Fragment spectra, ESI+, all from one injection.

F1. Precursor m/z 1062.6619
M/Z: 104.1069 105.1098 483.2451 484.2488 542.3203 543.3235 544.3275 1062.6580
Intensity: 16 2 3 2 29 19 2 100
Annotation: Not annotated.

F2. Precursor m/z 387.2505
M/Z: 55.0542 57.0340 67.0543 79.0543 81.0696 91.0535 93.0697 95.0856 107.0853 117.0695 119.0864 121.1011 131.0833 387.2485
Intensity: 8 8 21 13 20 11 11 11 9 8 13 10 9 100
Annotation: Ion C22H36NaO4+, likely [M+Na]+ of C22H36O4; structure open.

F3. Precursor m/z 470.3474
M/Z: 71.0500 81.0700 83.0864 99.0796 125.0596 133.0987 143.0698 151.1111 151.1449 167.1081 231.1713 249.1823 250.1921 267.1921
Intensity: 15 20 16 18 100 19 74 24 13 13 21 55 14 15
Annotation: Composition C26H48NO6+; not identified further.

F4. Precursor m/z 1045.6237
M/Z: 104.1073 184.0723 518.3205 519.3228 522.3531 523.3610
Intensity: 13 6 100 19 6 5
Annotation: No confident match or formula.

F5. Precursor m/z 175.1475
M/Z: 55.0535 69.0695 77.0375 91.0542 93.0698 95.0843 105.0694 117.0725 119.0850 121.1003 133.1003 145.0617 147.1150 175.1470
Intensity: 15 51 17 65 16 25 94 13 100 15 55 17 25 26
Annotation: Composition C13H19+; not identified further.

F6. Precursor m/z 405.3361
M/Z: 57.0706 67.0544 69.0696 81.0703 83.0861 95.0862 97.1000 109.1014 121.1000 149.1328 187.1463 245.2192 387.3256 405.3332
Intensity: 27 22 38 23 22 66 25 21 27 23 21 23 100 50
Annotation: Composition C26H45O3+; not identified further.

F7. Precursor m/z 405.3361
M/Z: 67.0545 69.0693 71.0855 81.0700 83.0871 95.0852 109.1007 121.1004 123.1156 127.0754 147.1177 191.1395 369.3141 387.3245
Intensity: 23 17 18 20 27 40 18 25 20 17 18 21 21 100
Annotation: Composition C26H45O3+; not identified further.

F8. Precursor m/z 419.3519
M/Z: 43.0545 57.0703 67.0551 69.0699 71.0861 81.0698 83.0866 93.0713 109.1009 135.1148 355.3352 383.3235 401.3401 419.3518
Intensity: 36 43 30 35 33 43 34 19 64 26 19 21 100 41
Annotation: Composition C27H47O3+; not identified further.
Chance of each structure for C27H46O3 [M+H]+: 0.12 CC(C)CCCC(C)C1CCC2C3CC4OC45C(O)C(O)CCC5(C)C3CCC12C | 0.12 CC(C)CCCC(C)C1CCC2C3CCC4(O)C(O)C(=O)CCC4(C)C3CCC12C | 0.11 20,22-dihydroxycholesterol, CC(C)CCC(O)C(C)(O)C1CCC2C3CC=C4CC(O)CCC4(C)C3CCC21C | 0.03 cholestan-6-oxo-3,5-diol (LMST01010126), CC(C)CCCC(C)C1CCC2C3CC(=O)C4(O)CC(O)CCC4(C)C3CCC12C | 0.62 not listed

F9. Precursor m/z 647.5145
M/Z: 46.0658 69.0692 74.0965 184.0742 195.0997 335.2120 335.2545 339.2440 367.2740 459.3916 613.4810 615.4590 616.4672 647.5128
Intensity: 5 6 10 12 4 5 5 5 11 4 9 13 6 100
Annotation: sphingomyelin; SM 30:1;O2; C35H71N2O6P; [M+H]+.

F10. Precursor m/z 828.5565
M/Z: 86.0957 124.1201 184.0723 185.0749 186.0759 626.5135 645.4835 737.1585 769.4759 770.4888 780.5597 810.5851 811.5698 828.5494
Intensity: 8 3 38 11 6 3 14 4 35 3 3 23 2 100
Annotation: Not annotated.

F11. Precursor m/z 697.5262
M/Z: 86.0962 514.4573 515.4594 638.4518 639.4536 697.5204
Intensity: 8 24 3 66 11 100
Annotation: Ion C37H75N2NaO6P+, likely [M+Na]+ of C37H75N2O6P; structure open. Likely class: Sphingolipids.

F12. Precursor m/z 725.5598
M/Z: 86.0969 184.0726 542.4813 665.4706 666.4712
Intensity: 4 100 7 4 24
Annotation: Lipid SM 36:4;O2 (C41H77N2O6P, [M+H]+); chains and positions are not fixed.

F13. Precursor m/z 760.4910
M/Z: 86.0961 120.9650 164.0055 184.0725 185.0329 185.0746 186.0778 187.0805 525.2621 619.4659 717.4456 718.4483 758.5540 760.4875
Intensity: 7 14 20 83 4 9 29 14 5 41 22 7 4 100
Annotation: Composition C41H72NNaO8P+; not identified further.

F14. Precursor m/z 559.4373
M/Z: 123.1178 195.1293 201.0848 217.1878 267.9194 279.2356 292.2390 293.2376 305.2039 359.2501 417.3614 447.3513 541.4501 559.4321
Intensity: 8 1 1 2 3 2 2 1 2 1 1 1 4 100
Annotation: Not annotated.

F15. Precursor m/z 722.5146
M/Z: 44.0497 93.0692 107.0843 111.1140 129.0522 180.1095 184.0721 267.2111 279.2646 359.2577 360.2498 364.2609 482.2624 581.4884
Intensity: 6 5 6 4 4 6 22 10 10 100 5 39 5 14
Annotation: Composition C41H73NO7P+; not identified further.

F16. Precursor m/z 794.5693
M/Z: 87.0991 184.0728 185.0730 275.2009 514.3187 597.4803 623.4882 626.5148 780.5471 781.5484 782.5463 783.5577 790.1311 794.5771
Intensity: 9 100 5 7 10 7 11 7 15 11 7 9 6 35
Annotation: Composition C45H81NO8P+; not identified further.

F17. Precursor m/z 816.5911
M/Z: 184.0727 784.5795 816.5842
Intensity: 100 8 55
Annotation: [M+H]+ of PC O-40:8, C48H82NO7P (rule-based lipid annotation).

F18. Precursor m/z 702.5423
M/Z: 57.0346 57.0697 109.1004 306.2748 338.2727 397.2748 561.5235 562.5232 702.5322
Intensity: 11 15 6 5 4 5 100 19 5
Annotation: Composition C39H77NO7P+; not identified further. Likely class: Glycerophospholipids.

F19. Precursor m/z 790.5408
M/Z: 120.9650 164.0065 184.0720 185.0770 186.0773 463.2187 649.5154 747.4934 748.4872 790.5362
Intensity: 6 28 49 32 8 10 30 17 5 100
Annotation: The ion is best explained as C45H77NO8P+.

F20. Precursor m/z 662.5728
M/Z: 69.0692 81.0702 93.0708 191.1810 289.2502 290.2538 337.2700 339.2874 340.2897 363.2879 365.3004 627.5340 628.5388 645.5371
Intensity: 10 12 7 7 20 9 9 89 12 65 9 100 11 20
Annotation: Fragments are those of a diacylglycerol. Mass fits DG 18:1_20:3, C41H72O5, as [M+NH4]+. Double-bond positions are not determined.

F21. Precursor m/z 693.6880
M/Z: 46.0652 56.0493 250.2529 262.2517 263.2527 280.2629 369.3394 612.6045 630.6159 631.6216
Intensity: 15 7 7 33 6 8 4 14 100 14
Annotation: Ion C44H89N2O3+, likely [M+NH4]+ of C44H85NO3; structure open.

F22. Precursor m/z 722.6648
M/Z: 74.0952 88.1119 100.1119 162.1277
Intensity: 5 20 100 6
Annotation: Composition C45H88NO5+; not identified further.

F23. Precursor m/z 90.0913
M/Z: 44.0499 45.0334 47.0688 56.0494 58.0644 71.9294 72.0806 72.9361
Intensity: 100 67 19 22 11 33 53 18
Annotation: Ion C4H12NO+, likely [M+H]+ of C4H11NO; structure open.
Chance of each structure for C4H11NO [M+H]+: 0.34 2-(ethylamino)ethanol, CCNCCO | 0.19 Dimethylethanolamine, CN(C)CCO | 0.47 not listed

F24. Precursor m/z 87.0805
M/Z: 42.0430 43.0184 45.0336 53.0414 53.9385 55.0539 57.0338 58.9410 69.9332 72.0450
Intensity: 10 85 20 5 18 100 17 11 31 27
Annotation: Ion C5H11O+, likely [M+H]+ of C5H10O; structure open. Likely class: Organooxygen compounds.
Chance of each structure for C5H10O [M+H]+: 0.09 2-Pentanone, CCCC(C)=O | 0.05 PRENOL, CC(C)=CCO | 0.04 2-penten-1-ol, CCC=CCO | 0.82 not listed

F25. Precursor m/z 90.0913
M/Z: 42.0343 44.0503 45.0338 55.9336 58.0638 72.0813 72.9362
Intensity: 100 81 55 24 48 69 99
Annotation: Ion C4H12NO+, likely [M+H]+ of C4H11NO; structure open.
Chance of each structure for C4H11NO [M+H]+: 0.34 2-(ethylamino)ethanol, CCNCCO | 0.19 Dimethylethanolamine, CN(C)CCO | 0.47 not listed

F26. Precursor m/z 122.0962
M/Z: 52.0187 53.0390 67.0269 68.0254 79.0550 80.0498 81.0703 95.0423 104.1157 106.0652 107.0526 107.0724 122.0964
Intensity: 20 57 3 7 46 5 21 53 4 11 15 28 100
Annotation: Composition C8H12N+; not identified further.

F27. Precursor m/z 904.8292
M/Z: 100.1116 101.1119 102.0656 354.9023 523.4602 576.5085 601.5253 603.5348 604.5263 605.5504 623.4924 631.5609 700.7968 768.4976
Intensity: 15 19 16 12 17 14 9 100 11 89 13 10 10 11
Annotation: Precursor ion composition C57H110NO6+; no structure assigned.

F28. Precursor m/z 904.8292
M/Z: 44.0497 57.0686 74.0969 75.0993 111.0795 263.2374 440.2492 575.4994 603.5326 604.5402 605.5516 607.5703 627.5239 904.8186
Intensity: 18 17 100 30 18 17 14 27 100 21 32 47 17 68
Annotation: The ion is best explained as C57H110NO6+.

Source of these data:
Organism or sample type: Homo sapiens
Mass spectrometer: 6545 Q-TOF LC/MS
Title: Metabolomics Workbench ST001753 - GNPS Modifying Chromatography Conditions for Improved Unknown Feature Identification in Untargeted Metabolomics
Keywords: GNPS
